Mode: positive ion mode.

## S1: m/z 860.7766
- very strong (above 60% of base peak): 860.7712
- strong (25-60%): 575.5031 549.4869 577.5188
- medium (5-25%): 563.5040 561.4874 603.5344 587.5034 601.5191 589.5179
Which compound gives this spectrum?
C54H102NO6+; most likely C54H98O6 as [M+NH4]+. No structure assigned. Confidence 0.98. It comes off at 623 s.
Peak assignments: 549.4869 C35H65O4+ | 561.4874 C36H65O4+ | 563.5040 C36H67O4+ | 575.5031 C37H67O4+ | 577.5188 C37H69O4+ | 587.5034 C38H67O4+ | 589.5179 C38H69O4+ | 601.5191 C39H69O4+ | 603.5344 C39H71O4+ | 860.7712 precursor

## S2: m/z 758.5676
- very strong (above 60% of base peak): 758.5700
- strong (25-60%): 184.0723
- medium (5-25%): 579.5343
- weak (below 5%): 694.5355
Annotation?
C42H81NO8P+; most likely C42H80NO8P as [M+H]+. No structure assigned. Class: Glycerophospholipids. Confidence 0.92. It comes off at 577 s.
Peak assignments: 184.0723 C5H15NO4P+ | 579.5343 C37H71O4+ | 694.5355 C37H77NO8P+ | 758.5700 precursor

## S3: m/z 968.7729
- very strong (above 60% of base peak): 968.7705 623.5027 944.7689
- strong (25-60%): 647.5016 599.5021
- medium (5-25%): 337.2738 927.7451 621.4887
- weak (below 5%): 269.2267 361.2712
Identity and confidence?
The ion is C63H102NO6+. Confidence 0.99. It comes off at 598 s.
Peak assignments: 269.2267 C20H29+ | 337.2738 C21H37O3+ | 361.2712 C23H37O3+ | 599.5021 C39H67O4+ | 621.4887 C41H65O4+ | 623.5027 C41H67O4+ | 647.5016 C43H67O4+ | 927.7451 C61H99O6+ | 968.7705 precursor

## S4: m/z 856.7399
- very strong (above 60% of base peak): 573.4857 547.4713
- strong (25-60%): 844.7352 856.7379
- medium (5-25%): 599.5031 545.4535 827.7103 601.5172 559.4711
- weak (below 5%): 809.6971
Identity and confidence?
The ion is C54H98NO6+. Confidence 0.99. It comes off at 598 s.
Peak assignments: 545.4535 C35H61O4+ | 547.4713 C35H63O4+ | 559.4711 C36H63O4+ | 573.4857 C37H65O4+ | 599.5031 C39H67O4+ | 601.5172 C39H69O4+ | 827.7103 C53H95O6+ | 856.7379 precursor

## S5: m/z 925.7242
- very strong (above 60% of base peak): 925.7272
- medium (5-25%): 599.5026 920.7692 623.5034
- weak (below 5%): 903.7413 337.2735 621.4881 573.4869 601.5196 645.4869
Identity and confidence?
Tentative composition C59H98NaO6+. It comes off at 603 s.

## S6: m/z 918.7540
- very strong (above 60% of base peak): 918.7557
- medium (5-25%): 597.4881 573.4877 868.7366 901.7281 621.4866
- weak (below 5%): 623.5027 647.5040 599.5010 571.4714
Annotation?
The ion is C59H100NO6+. Confidence 0.98. It comes off at 593 s.
Peak assignments: 571.4714 C37H63O4+ | 573.4877 C37H65O4+ | 597.4881 C39H65O4+ | 599.5010 C39H67O4+ | 621.4866 C41H65O4+ | 623.5027 C41H67O4+ | 647.5040 C43H67O4+ | 868.7366 C55H98NO6+ | 901.7281 C59H97O6+ | 918.7557 precursor

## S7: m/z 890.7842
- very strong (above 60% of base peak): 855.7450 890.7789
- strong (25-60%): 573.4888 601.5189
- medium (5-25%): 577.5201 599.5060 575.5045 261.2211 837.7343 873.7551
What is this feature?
C55H104NO7+; most likely C55H100O7 as [M+NH4]+. No structure assigned. Confidence 0.98. It comes off at 559 s.
Peak assignments: 261.2211 C18H29O+ | 573.4888 C37H65O4+ | 575.5045 C37H67O4+ | 577.5201 C37H69O4+ | 601.5189 C39H69O4+ | 837.7343 C55H97O5+ | 855.7450 C55H99O6+ | 873.7551 C55H101O7+ | 890.7789 precursor

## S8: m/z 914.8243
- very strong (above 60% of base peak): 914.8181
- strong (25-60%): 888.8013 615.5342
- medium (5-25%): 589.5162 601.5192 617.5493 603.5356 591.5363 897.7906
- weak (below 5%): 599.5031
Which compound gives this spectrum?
The ion is C58H108NO6+. Confidence 1.00. It comes off at 636 s.
Peak assignments: 589.5162 C38H69O4+ | 591.5363 C38H71O4+ | 599.5031 C39H67O4+ | 601.5192 C39H69O4+ | 603.5356 C39H71O4+ | 615.5342 C40H71O4+ | 617.5493 C40H73O4+ | 888.8013 C56H106NO6+ | 897.7906 C58H105O6+ | 914.8181 precursor

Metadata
Sample origin: Mus musculus
Preparation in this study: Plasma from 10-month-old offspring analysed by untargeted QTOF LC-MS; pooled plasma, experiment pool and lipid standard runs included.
Sample metadata: treatment: maternal Western diet plus BPA; material: plasma; time: 10 months
Dataset: Metabolomics Workbench ST000670 - GNPS - Exposure to high fat diets and bisphenol
Tags: Metabolomics Workbench, ST000670, MS analysis
